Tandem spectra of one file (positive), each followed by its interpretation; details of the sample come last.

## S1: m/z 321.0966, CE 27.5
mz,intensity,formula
65.0393,106,C5H5+
67.0551,122,C5H7+
81.0705,203,C6H9+
91.0547,105,C7H7+
93.0704,119,C7H9+
95.0496,113,C6H7O+
95.0861,146,C7H11+
97.0288,223,C5H5O2+
107.0858,115,C8H11+
141.0698,138,C11H9+
144.0570,146,C10H8O+•
145.0283,118,C9H5O2+
154.0624,121,C8H10O3+•
159.0803,164,C11H11O+
167.0341,126,C8H7O4+
169.0646,103,C12H9O+
177.0546,291,C10H9O3+
181.0499,119,C9H9O4+
187.0754,270,C12H11O2+
215.0698,166,C13H11O3+
219.0656,222,C12H11O4+
219.1008,151,C13H15O3+
229.0860,180,C14H13O3+
247.0964,171,C14H15O4+
257.0807,147,C15H13O4+
275.0912,999,C15H15O5+
303.0864,221,C16H15O6+
321.0979,496,precursor
C16H17O7+; most likely C16H16O7 as [M+H]+. No structure assigned. (p = 0.74).

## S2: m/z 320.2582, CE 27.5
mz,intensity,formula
55.0550,38,
62.0608,999,C2H8NO+
67.0550,105,C5H7+
69.0707,37,
79.0548,118,C6H7+
81.0705,114,C6H9+
91.0547,106,C7H7+
93.0704,169,C7H9+
95.0860,103,C7H11+
105.0702,102,C8H9+
107.0859,110,C8H11+
109.1017,31,
119.0857,120,C9H11+
121.1013,100,C9H13+
131.0855,40,C10H11+
133.1013,95,C10H13+
135.1168,89,C10H15+
145.1008,34,
147.1167,85,C11H15+
149.1325,64,C11H17+
159.1170,43,C12H15+
161.1325,78,C12H17+
163.1474,38,
175.1484,95,C13H19+
217.1951,39,
241.1946,76,C18H25+
259.2053,146,C18H27O+
320.2584,529,precursor
Lipid: NAE 18:4 (C20H33NO2, [M+H]+). The chain is known only by its carbons and double bonds.

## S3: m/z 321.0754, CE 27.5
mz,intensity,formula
67.0549,10,
69.0706,10,
69.9975,8,
79.0548,9,
81.0704,22,
91.0548,19,C7H7+
93.0701,10,
95.0495,6,
95.0861,17,
105.0701,9,
107.0494,6,C7H7O+
107.0856,9,
109.1014,9,
119.0492,6,C8H7O+
119.0855,6,
121.0283,7,C7H5O2+
121.1013,7,
123.0442,14,C7H7O2+
135.0442,16,C8H7O2+
147.0433,10,C9H7O2+
159.0441,24,C10H7O2+
175.0394,8,C10H7O3+
203.0337,99,C11H7O4+
221.0441,28,C11H9O5+
265.0857,8,C17H13O3+
275.0702,8,C18H11O3+
293.0806,14,C18H13O4+
321.0754,999,precursor
C19H13O5+; most likely C19H12O5 as [M+H]+. No structure assigned. (p = 0.95).

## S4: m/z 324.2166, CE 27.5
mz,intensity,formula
67.0550,40,C5H7+
69.0706,99,C5H9+
79.0548,44,C6H7+
81.0705,84,C6H9+
83.0497,40,C5H7O+
86.0970,999,C5H12N+
91.0547,93,C7H7+
93.0704,102,C7H9+
105.0702,130,C8H9+
107.0859,37,C8H11+
109.0651,95,C7H9O+
111.0808,33,C7H11O+
119.0859,47,C9H11+
128.1071,48,C7H14NO+
131.0856,37,C10H11+
132.1019,313,C6H14NO2+
133.1012,190,C10H13+
147.1167,127,C11H15+
151.1117,426,C10H15O+
175.1116,39,C12H15O+
193.1221,34,C12H17O2+
260.2004,74,C17H26NO+
278.2113,309,C17H28NO2+
306.2061,77,C18H28NO3+
324.2163,219,precursor
Putatively JA-L-Ile (C18H29NO4, [M+H]+): CCC=CCC1C(=O)CCC1CC(=O)NC(C(=O)O)C(C)CC Isomers are not excluded. Belongs to Carboxylic acids and derivatives.

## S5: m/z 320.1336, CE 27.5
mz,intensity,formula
69.0706,79,C5H9+
70.0659,97,C4H8N+
84.0450,35,
85.0290,63,C4H5O2+
94.0656,70,C6H8N+
96.0448,50,C5H6NO+
97.0287,38,
98.0605,70,C5H8NO+
112.0760,69,C6H10NO+
114.0552,160,C5H8NO2+
138.0913,70,C8H12NO+
140.0705,489,C7H10NO2+
158.0811,999,C7H12NO3+
258.1335,55,C12H20NO5+
The ion is C13H22NO8+. (p = 1.00).

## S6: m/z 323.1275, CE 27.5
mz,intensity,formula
195.0441,33,
239.0703,41,C15H11O3+
267.0650,999,C16H11O4+
268.0688,34,
323.1275,559,precursor
Licoflavone A, CC(C)=CCc1cc2c(=O)cc(-c3ccc(O)cc3)oc2cc1O or a close isomer (C20H18O4, [M+H]+). (p = 0.97).

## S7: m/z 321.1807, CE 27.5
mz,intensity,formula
67.0550,68,C5H7+
69.0343,40,C4H5O+
69.0707,58,C5H9+
79.0548,37,
81.0341,48,C5H5O+
81.0705,109,C6H9+
86.0970,981,C5H12N+
91.0547,55,C7H7+
93.0704,85,C7H9+
95.0497,49,C6H7O+
95.0860,85,C7H11+
97.0288,45,C5H5O2+
105.0701,54,C8H9+
107.0858,62,C8H11+
109.0287,48,C6H5O2+
109.1016,68,C8H13+
119.0857,55,C9H11+
120.0810,999,C8H10N+
121.1013,58,C9H13+
128.1071,530,C7H14NO+
131.0495,40,C9H7O+
145.0284,44,C9H5O2+
149.0597,43,C9H9O2+
156.1019,153,C8H14NO2+
166.0863,650,C9H12NO2+
177.0545,109,C10H9O3+
275.0911,49,
303.2312,40,
C17H25N2O4+; most likely C17H24N2O4 as [M+H]+. No structure assigned. Class: Carboxylic acids and derivatives. (p = 0.95).
Chance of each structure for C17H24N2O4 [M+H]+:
  CC(=O)NC(CC(C)C)C(=O)NC(Cc1ccccc1)C(=O)O: 20%
  CCC(C)C(NC(C)=O)C(=O)NC(Cc1ccccc1)C(=O)O (in silico): 16%
  none of these: 64%

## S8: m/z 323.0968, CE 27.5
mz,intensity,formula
55.0550,39,
57.0344,73,C3H5O+
67.0550,38,
69.0342,52,C4H5O+
71.0133,49,C3H3O2+
71.0499,160,C4H7O+
73.0291,37,
75.0448,105,C3H7O2+
81.0703,46,C6H9+
83.0498,133,C5H7O+
85.0290,999,C4H5O2+
93.0702,34,
95.0131,128,C5H3O2+
95.0496,47,C6H7O+
95.0859,41,C7H11+
97.0288,39,
107.0856,31,
111.0444,70,C6H7O2+
113.0237,36,
113.0600,32,
129.0548,171,C6H9O3+
141.0182,318,C6H5O4+
147.0649,108,C6H11O4+
159.0287,79,C6H7O5+
259.0800,36,
267.0637,35,
305.0865,52,C12H17O9+
The ion is C12H19O10+. (p = 0.98).

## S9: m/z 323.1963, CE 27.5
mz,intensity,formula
96.0812,31,
112.0759,45,C6H10NO+
114.0916,35,
156.1020,41,C8H14NO2+
245.1648,113,C15H21N2O+
263.1753,999,C15H23N2O2+
264.1788,34,
323.1961,739,precursor
C17H27N2O4+; most likely C17H26N2O4 as [M+H]+. No structure assigned. Class: Lupin alkaloids. (p = 0.99).

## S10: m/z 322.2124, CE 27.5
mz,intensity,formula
69.0342,131,C4H5O+
69.0707,58,C5H9+
70.0658,79,C4H8N+
72.0815,230,C4H10N+
82.0657,83,C5H8N+
84.0813,47,C5H10N+
85.0289,69,C4H5O2+
96.0812,53,C6H10N+
97.0289,72,C5H5O2+
98.0604,41,C5H8NO+
108.0811,48,C7H10N+
110.0604,94,C6H8NO+
110.0967,43,C7H12N+
112.0759,39,
114.0916,71,C6H12NO+
137.1077,61,C8H13N2+
141.1019,40,C7H13N2O+
142.0864,96,C7H12NO2+
143.0705,41,C7H11O3+
147.0441,67,C9H7O2+
150.0912,71,C9H12NO+
155.1178,985,C8H15N2O+
160.0971,82,C7H14NO3+
162.0914,114,C10H12NO+
164.1073,57,C10H14NO+
207.1493,41,C12H19N2O+
223.1438,42,C12H19N2O2+
322.2121,999,precursor
C17H28N3O3+; most likely C17H27N3O3 as [M+H]+. No structure assigned. (p = 0.81).

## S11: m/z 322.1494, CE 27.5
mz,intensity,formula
55.0551,142,C4H7+
60.0452,611,C2H6NO+
69.0343,232,C4H5O+
69.0706,732,C5H9+
70.0659,392,C4H8N+
72.0815,999,C4H10N+
84.0450,164,C4H6NO+
84.0815,145,C5H10N+
85.0290,544,C4H5O2+
86.0970,252,C5H12N+
97.0289,567,C5H5O2+
98.0604,159,C5H8NO+
114.0916,234,C6H12NO+
115.0756,374,C6H11O2+
119.0493,211,C8H7O+
127.0389,209,C6H7O3+
142.0862,719,C7H12NO2+
143.0702,597,C7H11O3+
144.0654,329,C6H10NO3+
147.0440,979,C9H7O2+
155.1178,153,
160.0968,890,C7H14NO3+
162.0764,253,C6H12NO4+
184.0968,346,C9H14NO3+
202.1070,251,C9H16NO4+
286.1283,156,C13H20NO6+
304.1362,196,
322.1460,461,
C13H24NO8+; most likely C13H23NO8 as [M+H]+. No structure assigned. (p = 0.97).
Chance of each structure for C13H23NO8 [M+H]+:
  O=C(O)CCCCCC(=O)NC1OC(CO)C(O)C(O)C1O (in silico): 21%
  none of these: 79%

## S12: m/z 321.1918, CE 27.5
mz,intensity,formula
70.0659,36,
72.0815,75,C4H10N+
114.1029,37,
117.0337,93,C8H5O+
128.1183,142,C6H14N3+
129.1023,46,C6H13N2O+
145.0283,497,C9H5O2+
149.0596,44,C9H9O2+
177.0546,999,C10H9O3+
178.0580,34,
247.1441,60,C14H19N2O2+
248.1279,85,C14H18NO3+
304.1652,54,C16H22N3O3+
321.1918,666,precursor
C16H25N4O3+; most likely C16H24N4O3 as [M+H]+. No structure assigned. Class: Cinnamic acids and derivatives. (p = 0.97).
Chance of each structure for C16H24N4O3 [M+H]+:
  CN=C(N)NCCCCNC(=O)C=Cc1ccc(O)c(OC)c1 (in silico): 20%
  none of these: 80%

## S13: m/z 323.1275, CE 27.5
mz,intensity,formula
67.0550,42,C5H7+
95.0497,56,C6H7O+
123.0442,999,C7H7O2+
147.0440,62,C9H7O2+
171.0804,51,C12H11O+
189.0910,138,C12H13O2+
323.1276,258,precursor
C20H19O4+; most likely C20H18O4 as [M+H]+. No structure assigned. Class: Isoflavonoids. (p = 0.95).
Chance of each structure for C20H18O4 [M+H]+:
  C=C(C)C1Cc2cc3c(cc2O1)OCC1c2ccc(O)cc2OC31: 14%
  Phaseollin, CC1(C)C=Cc2c(ccc3c2OC2c4ccc(O)cc4OCC32)O1: 8%
  Neorautenol, CC1(C)C=Cc2cc3c(cc2O1)OCC1c2ccc(O)cc2OC31: 8%
  C=C(C)C1Cc2c(ccc3c2OC2c4ccc(O)cc4OCC32)O1: 7%
  Isoneorautenol, CC1(C)C=Cc2cc3c(cc2O1)OC1c2ccc(O)cc2OCC31: 6%
  none of these: 57%

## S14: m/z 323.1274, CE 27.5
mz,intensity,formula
69.0706,407,C5H9+
137.0232,92,C7H5O3+
165.0700,37,C13H9+
183.0805,61,C13H11O+
199.0752,93,C13H11O2+
211.0754,42,C14H11O2+
227.0703,46,C14H11O3+
239.0701,191,C15H11O3+
255.0650,876,C15H11O4+
267.0650,999,C16H11O4+
268.0684,34,
323.1275,950,precursor
Level 2: neobavaisoflavone | C20H18O4 | [M+H]+ | CC(C)=CCc1cc(-c2coc3cc(O)ccc3c2=O)ccc1O. Belongs to Phenylpropanoids and polyketides / Isoflavonoids.

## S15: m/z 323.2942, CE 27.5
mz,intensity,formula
55.0551,450,C4H7+
57.0707,726,C4H9+
67.0549,363,C5H7+
69.0706,999,C5H9+
71.0862,496,C5H11+
81.0705,762,C6H9+
83.0861,799,C6H11+
85.1017,348,C6H13+
91.0547,187,C7H7+
93.0704,323,C7H9+
95.0861,826,C7H11+
97.0652,242,C6H9O+
97.1016,460,C7H13+
105.0703,238,C8H9+
107.0858,339,C8H11+
109.1013,526,C8H13+
111.1174,314,C8H15+
119.0858,271,C9H11+
121.1011,280,C9H13+
123.1166,262,C9H15+
133.1010,300,C10H13+
135.1167,227,C10H15+
147.1167,293,C11H15+
151.1120,340,C10H15O+
161.1328,172,C12H17+
179.1432,219,C12H19O+
263.2736,195,C19H35+
305.2834,198,C21H37O+
The ion is C21H39O2+. (p = 1.00).

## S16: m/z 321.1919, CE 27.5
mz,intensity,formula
72.0815,157,C4H10N+
114.1029,46,C5H12N3+
117.0337,131,C8H5O+
128.1183,220,C6H14N3+
145.0283,611,C9H5O2+
147.0439,36,
149.0598,64,C9H9O2+
177.0545,999,C10H9O3+
247.1443,52,C14H19N2O2+
248.1280,57,C14H18NO3+
265.1545,45,C14H21N2O3+
267.1124,38,
285.1229,68,
303.1331,32,
304.1656,60,C16H22N3O3+
321.1918,857,precursor
C16H25N4O3+; most likely C16H24N4O3 as [M+H]+. No structure assigned. Class: Cinnamic acids and derivatives. (p = 0.95).
Chance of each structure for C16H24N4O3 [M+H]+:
  CN=C(N)NCCCCNC(=O)C=Cc1ccc(O)c(OC)c1 (in silico): 20%
  none of these: 80%

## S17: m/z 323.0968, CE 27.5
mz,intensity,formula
55.0550,49,C4H7+
57.0343,78,C3H5O+
67.0549,42,C5H7+
69.0341,47,C4H5O+
69.0705,40,C5H9+
70.9398,34,
71.0135,48,C3H3O2+
71.0499,174,C4H7O+
73.0290,39,
75.0449,75,C3H7O2+
81.0707,64,C6H9+
83.0497,99,C5H7O+
85.0290,999,C4H5O2+
87.0446,33,
91.0547,33,
95.0133,110,C5H3O2+
95.0495,60,C6H7O+
95.0860,79,C7H11+
97.0288,39,
111.0446,109,C6H7O2+
123.0443,150,C7H7O2+
129.0548,201,C6H9O3+
137.0597,39,
141.0182,323,C6H5O4+
147.0650,107,C6H11O4+
159.0290,65,C6H7O5+
161.0601,42,C10H9O2+
305.0873,46,C12H17O9+
The ion is C12H19O10+. (p = 0.98).

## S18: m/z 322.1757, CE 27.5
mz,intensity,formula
55.0550,117,C4H7+
70.0659,205,C4H8N+
72.0815,999,C4H10N+
84.0812,56,C5H10N+
86.0970,61,C5H12N+
89.1078,211,C4H13N2+
91.0547,57,C7H7+
98.0605,269,C5H8NO+
115.0867,273,C5H11N2O+
127.0866,95,C6H11N2O+
131.0495,76,C9H7O+
147.0439,165,C9H7O2+
156.0443,78,C10H6NO+
160.0391,110,C9H6NO2+
161.0599,66,C10H9O2+
176.0468,92,
177.0545,71,C10H9O3+
184.0391,107,
188.0706,66,C11H10NO2+
192.0655,127,C10H10NO3+
202.0494,57,
216.0653,339,
234.0217,277,
286.1270,64,
287.1385,113,C16H19N2O3+
304.1660,137,C16H22N3O3+
305.1488,146,C16H21N2O4+
322.1765,570,precursor
Ion formula probably C16H24N3O4+. (p = 0.89).

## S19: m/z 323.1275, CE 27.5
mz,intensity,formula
67.0550,24,C5H7+
69.0341,23,C4H5O+
81.0705,29,C6H9+
85.0290,23,C4H5O2+
91.0547,50,C7H7+
93.0703,16,
95.0495,28,C6H7O+
95.0861,19,
105.0703,22,C8H9+
119.0858,18,
123.0442,292,C7H7O2+
129.0700,18,
131.0858,24,C10H11+
144.0567,22,
145.0650,19,
147.0440,34,C9H7O2+
159.0441,24,C10H7O2+
159.0804,47,C11H11O+
173.0593,27,C11H9O2+
185.0964,24,C13H13O+
186.0677,30,
187.0753,382,C12H11O2+
188.0806,17,
189.0908,16,
198.0673,28,
201.0909,478,C13H13O2+
213.0909,91,C14H13O2+
323.1275,999,precursor
C20H19O4+; most likely C20H18O4 as [M+H]+. No structure assigned. (p = 0.84).
Chance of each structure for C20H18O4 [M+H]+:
  Phaseollin, CC1(C)C=Cc2c(ccc3c2OC2c4ccc(O)cc4OCC32)O1: 33%
  Isoneorautenol, CC1(C)C=Cc2cc3c(cc2O1)OC1c2ccc(O)cc2OCC31: 19%
  Glabrene, CC1(C)C=Cc2c(O)ccc(C3=Cc4ccc(O)cc4OC3)c2O1: 10%
  C=C(C)C1Cc2c(ccc3c2OC2c4ccc(O)cc4OCC32)O1: 6%
  C=C(C)C1Cc2cc3c(cc2O1)C1COc2cc(O)ccc2C1O3: 4%
  none of these: 28%

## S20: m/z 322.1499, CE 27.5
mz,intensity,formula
56.9657,109,
60.0452,336,C2H6NO+
69.0343,221,C4H5O+
69.0706,562,C5H9+
70.0659,439,C4H8N+
71.0863,175,C5H11+
72.0816,277,C4H10N+
74.0608,113,C3H8NO+
81.0341,104,C5H5O+
84.0449,165,C4H6NO+
84.0813,141,C5H10N+
85.0290,521,C4H5O2+
96.0447,174,C5H6NO+
97.0288,592,C5H5O2+
98.0603,112,C5H8NO+
98.9758,111,
114.0916,239,C6H12NO+
115.0756,278,C6H11O2+
126.0549,102,C6H8NO2+
127.0393,156,C6H7O3+
142.0862,999,C7H12NO2+
143.0703,285,C7H11O3+
144.0654,321,C6H10NO3+
147.0439,175,C9H7O2+
160.0969,815,C7H14NO3+
162.0762,153,C6H12NO4+
184.0970,243,C9H14NO3+
202.1074,111,C9H16NO4+
C13H24NO8+; most likely C13H23NO8 as [M+H]+. No structure assigned. (p = 0.97).

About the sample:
Species named by the depositors: Ormosia hosiei
Acquired on: Q Exactive
Dataset: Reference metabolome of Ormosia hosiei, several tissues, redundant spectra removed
